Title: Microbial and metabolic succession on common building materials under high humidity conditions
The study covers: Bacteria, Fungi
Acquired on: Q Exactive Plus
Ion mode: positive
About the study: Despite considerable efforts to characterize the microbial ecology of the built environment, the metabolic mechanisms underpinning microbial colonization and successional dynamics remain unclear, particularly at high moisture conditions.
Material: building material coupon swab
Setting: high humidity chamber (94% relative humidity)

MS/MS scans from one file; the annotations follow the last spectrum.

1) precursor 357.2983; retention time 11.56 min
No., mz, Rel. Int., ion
1, 55.0549, 14.5, C4H7+
2, 67.0548, 45.3, C5H7+
3, 69.0704, 49.9, C5H9+
4, 79.0548, 10.4, C6H7+
5, 81.0702, 76.6, C6H9+
6, 83.0857, 55.6, C6H11+
7, 93.0702, 24.8, C7H9+
8, 95.0857, 96.4, C7H11+
9, 97.1013, 48.2, C7H13+
10, 107.0855, 29.0, C8H11+
11, 109.1012, 52.9, C8H13+
12, 121.1011, 100.0, C9H13+
13, 135.1165, 82.4, C10H15+
14, 149.1322, 52.8, C11H17+
15, 163.1480, 10.5, C12H19+
16, 247.2402, 56.6, C18H31+
17, 265.2525, 35.5, C18H33O+ (loss of C3H8O3)
18, 339.2884, 37.6, C21H39O3+ (loss of H2O)
2) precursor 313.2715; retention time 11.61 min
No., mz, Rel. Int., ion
1, 55.0547, 8.7, C4H7+
2, 57.0342, 19.5, C3H5O+
3, 57.0705, 65.2, C4H9+
4, 67.0548, 23.4, C5H7+
5, 69.0704, 18.6, C5H9+
6, 71.0860, 44.6, C5H11+
7, 81.0703, 44.2, C6H9+
8, 83.0859, 26.6, C6H11+
9, 85.1015, 24.7, C6H13+
10, 91.0545, 69.5, C7H7+
11, 95.0857, 56.0, C7H11+
12, 97.1014, 15.7, C7H13+
13, 103.0754, 9.2, C5H11O2+
14, 109.1012, 30.1, C8H13+
15, 123.1165, 13.0, C9H15+
16, 149.0229, 28.6, 
17, 257.2460, 14.5, C16H33O2+ (loss of C3H4O)
18, 313.2724, 100.0, C19H37O3+ precursor
3) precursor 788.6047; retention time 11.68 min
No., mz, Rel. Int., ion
1, 57.0704, 21.4, C4H9+
2, 69.0700, 4.0, C5H9+
3, 71.0860, 7.9, C5H11+
4, 73.0652, 5.0, C4H9O+
5, 85.1015, 7.3, C6H13+
6, 87.0444, 14.4, C4H7O2+
7, 89.0599, 100.0, C4H9O2+
8, 117.0908, 3.7, 
9, 133.0855, 36.8, C6H13O3+
10, 337.7802, 4.4, 
11, 423.7973, 4.0, 
12, 468.8428, 3.6, 
13, 632.2796, 4.6, 
14, 711.4587, 4.4, 
4) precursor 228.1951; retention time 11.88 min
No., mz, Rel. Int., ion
1, 55.0549, 7.5, C4H7+
2, 67.0548, 36.6, C5H7+
3, 69.0703, 24.4, C5H9+
4, 81.0706, 40.8, C6H9+
5, 83.0860, 26.9, C6H11+
6, 93.0701, 10.1, C7H9+
7, 95.0858, 100.0, C7H11+
8, 97.1016, 24.3, C7H13+
9, 109.1011, 51.3, C8H13+
10, 114.0913, 7.6, C6H12NO+
11, 119.0857, 14.1, C9H11+
12, 133.1010, 21.6, C10H13+ (loss of C3H13NO2)
13, 137.0959, 7.8, 
14, 147.1168, 21.7, C11H15+ (loss of C2H11NO2)
15, 151.1478, 7.0, C11H19+ (loss of C2H7NO2)
16, 175.1474, 66.9, C13H19+ (loss of 2 H2O + NH3)
17, 186.2211, 11.0, 
18, 193.1587, 23.3, C13H21O+ (loss of H2O + NH3)
5) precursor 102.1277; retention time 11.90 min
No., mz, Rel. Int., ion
1, 58.0658, 11.4, C3H8N+ (loss of C3H8)
2, 58.0682, 1.8, 
3, 59.0734, 3.4, 
4, 64.9670, 1.3, 
5, 74.0605, 1.6, 
6, 74.0968, 9.3, C4H12N+ (loss of C2H4)
7, 76.0294, 1.3, 
8, 82.9795, 1.4, 
9, 88.0163, 1.5, 
10, 102.1279, 100.0, C6H16N+ precursor
6) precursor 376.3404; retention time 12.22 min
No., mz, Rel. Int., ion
1, 57.0706, 23.0, 
2, 67.0548, 21.1, 
3, 69.0704, 18.2, 
4, 71.0861, 28.7, C5H11+
5, 81.0703, 43.8, C6H9+
6, 83.0859, 25.1, C6H11+
7, 85.1015, 19.7, C6H13+
8, 95.0858, 67.7, C7H11+
9, 97.1014, 32.7, C7H13+
10, 109.1012, 36.4, C8H13+
11, 111.1169, 12.7, C8H15+
12, 123.1167, 21.2, C9H15+
13, 137.1322, 10.0, C10H17+
14, 249.2573, 4.0, C18H33+
15, 267.2671, 6.5, C18H35O+
16, 285.2781, 13.7, C18H37O2+ (loss of C3H9NO2)
17, 341.3032, 100.0, C21H41O3+ (loss of H2O + NH3)
18, 342.3069, 19.8, 
7) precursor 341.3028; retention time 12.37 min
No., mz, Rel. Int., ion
1, 55.0548, 11.5, C4H7+
2, 57.0341, 19.6, C3H5O+
3, 57.0705, 62.0, C4H9+
4, 67.0548, 24.7, C5H7+
5, 69.0704, 21.8, C5H9+
6, 71.0861, 45.4, C5H11+
7, 81.0703, 40.1, C6H9+
8, 83.0860, 19.5, C6H11+
9, 85.1014, 27.0, C6H13+
10, 89.0599, 10.0, 
11, 95.0857, 65.3, C7H11+
12, 97.1013, 28.4, C7H13+
13, 103.0755, 5.1, C5H11O2+
14, 109.1010, 29.8, C8H13+
15, 111.1168, 5.0, C8H15+
16, 123.1169, 13.5, C9H15+
17, 285.2791, 5.1, C18H37O2+ (loss of C3H4O)
18, 341.3029, 100.0, C21H41O3+ precursor
8) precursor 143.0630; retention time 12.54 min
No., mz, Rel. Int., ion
1, 69.0452, 36.7, C3H5N2+ (loss of C3H6S)
2, 75.0266, 11.4, C3H7S+ (loss of C3H4N2)
3, 97.9088, 4.7, 
4, 136.9142, 5.5, 
5, 143.0630, 100.0, C6H11N2S+ precursor
9) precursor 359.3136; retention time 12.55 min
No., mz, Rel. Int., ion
1, 55.0549, 11.3, C4H7+
2, 57.0340, 6.8, C3H5O+
3, 57.0705, 63.6, C4H9+
4, 67.0547, 41.7, C5H7+
5, 69.0703, 31.2, C5H9+
6, 71.0860, 54.0, C5H11+
7, 81.0702, 73.7, C6H9+
8, 83.0858, 32.7, C6H11+
9, 85.1014, 34.7, C6H13+
10, 95.0856, 100.0, C7H11+
11, 97.1012, 40.3, C7H13+
12, 109.1010, 55.8, C8H13+
13, 111.1167, 10.6, C8H15+
14, 123.1166, 20.7, C9H15+
15, 137.1320, 8.1, C10H17+
16, 285.2774, 7.1, C18H37O2+ (loss of C3H6O2)
17, 341.3028, 42.7, C21H41O3+ (loss of H2O)
18, 342.3063, 7.8, 
10) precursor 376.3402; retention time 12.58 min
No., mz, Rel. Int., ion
1, 55.0549, 5.5, 
2, 57.0705, 26.2, 
3, 67.0547, 19.7, 
4, 69.0704, 17.2, 
5, 71.0860, 29.5, C5H11+
6, 81.0702, 47.6, C6H9+
7, 83.0859, 23.9, C6H11+
8, 85.1014, 18.7, C6H13+
9, 95.0857, 63.1, C7H11+
10, 97.1013, 29.8, C7H13+
11, 109.1011, 33.3, C8H13+
12, 111.1167, 12.5, C8H15+
13, 123.1166, 19.4, C9H15+
14, 137.1319, 8.6, C10H17+
15, 267.2668, 6.8, C18H35O+
16, 285.2774, 15.6, C18H37O2+ (loss of C3H9NO2)
17, 341.3030, 100.0, C21H41O3+ (loss of H2O + NH3)
18, 342.3062, 18.7, 
11) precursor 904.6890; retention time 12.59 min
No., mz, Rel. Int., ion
1, 71.0860, 13.0, C5H11+
2, 73.0653, 5.2, C4H9O+
3, 83.0857, 4.0, 
4, 85.1014, 3.7, 
5, 87.0445, 12.8, C4H7O2+
6, 89.0599, 100.0, C4H9O2+
7, 97.1015, 3.4, 
8, 117.0910, 11.2, C6H13O2+
9, 133.0856, 36.3, C6H13O3+
10, 177.1124, 5.2, C8H17O4+
11, 440.5318, 3.5, 
12) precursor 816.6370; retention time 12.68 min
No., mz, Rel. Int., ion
1, 57.0705, 15.8, C4H9+
2, 71.0860, 14.5, C5H11+
3, 73.0653, 6.5, C4H9O+
4, 85.1016, 6.9, C6H13+
5, 87.0444, 11.7, C4H7O2+
6, 89.0599, 100.0, C4H9O2+
7, 97.1012, 4.6, C7H13+
8, 105.9966, 3.2, 
9, 111.1166, 3.6, 
10, 117.0912, 5.4, C6H13O2+
11, 133.0854, 30.2, C6H13O3+
12, 177.1114, 5.4, C8H17O4+
13, 213.8292, 3.3, 
14, 268.2313, 3.2, 
15, 271.1293, 3.3, 
16, 381.9159, 3.4, 
17, 441.8046, 3.3, 
18, 681.8427, 3.9, 

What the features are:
1 (357.2983): [M+H]+ of MG 18:1, C21H40O4.
2 (313.2715): Ion formula C19H37O3+; adduct and structure open.
3 (788.6047): Likely formula C40H82O13 ([M+NH4]+, ion C40H86NO13+). Class: Organooxygen compounds. (p = 0.97).
Chance of each structure for C40H82O13 [M+NH4]+: CCCCCCCCCCCCCCCCOCCOCCOCCOCCOCCOCCOCCOCCOCCOCCOCCOCCO, p=48%; CCCCCCCCCCCCC(CC)COCCOCCOCCOCCOCCOCCOCCOCCOCCOCCOCCOCCO, p=3%; not listed, p=49%
4 (228.1951): Ion formula C13H26NO2+; adduct and structure open. (p = 1.00)
5 (102.1277): Likely formula C6H15N ([M+H]+, ion C6H16N+). Class: Organonitrogen compounds.
Chance of each structure for C6H15N [M+H]+: Triethylamine, CCN(CC)CC, p=44%; hexylamine, CCCCCCN, p=22%; methanidyl(3-methylbutyl)azanium, [CH2-][NH2+]CCC(C)C, p=4%; not listed, p=30%
6 (376.3404): C21H42O4, seen as [M+NH4]+: MG 18:0. Belongs to monoacylglycerol.
7 (341.3028): Ion formula C21H41O3+; adduct and structure open. Class: Glycerolipids.
8 (143.0630): Likely formula C6H10N2S ([M+H]+, ion C6H11N2S+).
Chance of each structure for C6H10N2S [M+H]+: 3-imidazol-1-ylpropane-1-thiol, SCCCn1ccnc1, p=8%; 2-pyrazol-1-ylpropane-2-thiol, CC(C)(S)n1cccn1, p=4%; 1-imidazol-1-ylpropane-2-thiol, CC(S)Cn1ccnc1, p=4%; not listed, p=84%
9 (359.3136): MG 18:0, C21H42O4, [M+H]+ (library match). The spectrum gives chain length, not branching or attachment site.
10 (376.3402): Tentative: MG 18:0 (C21H42O4, [M+NH4]+). Class: monoacylglycerol.
11 (904.6890): Likely formula C46H94O15 ([M+NH4]+, ion C46H98NO15+). (p = 0.93).
Chance of each structure for C46H94O15 [M+NH4]+: CCCCCCCCCCCCCCCCCCOCCOCCOCCOCCOCCOCCOCCOCCOCCOCCOCCOCCOCCOCCO, p=49%; not listed, p=51%
12 (816.6370): Likely formula C42H86O13 ([M+NH4]+, ion C42H90NO13+). Class: Organooxygen compounds. (p = 0.96).
Chance of each structure for C42H86O13 [M+NH4]+: CCCCCCCCCCCCCCCCCCOCCOCCOCCOCCOCCOCCOCCOCCOCCOCCOCCOCCO, p=49%; not listed, p=51%
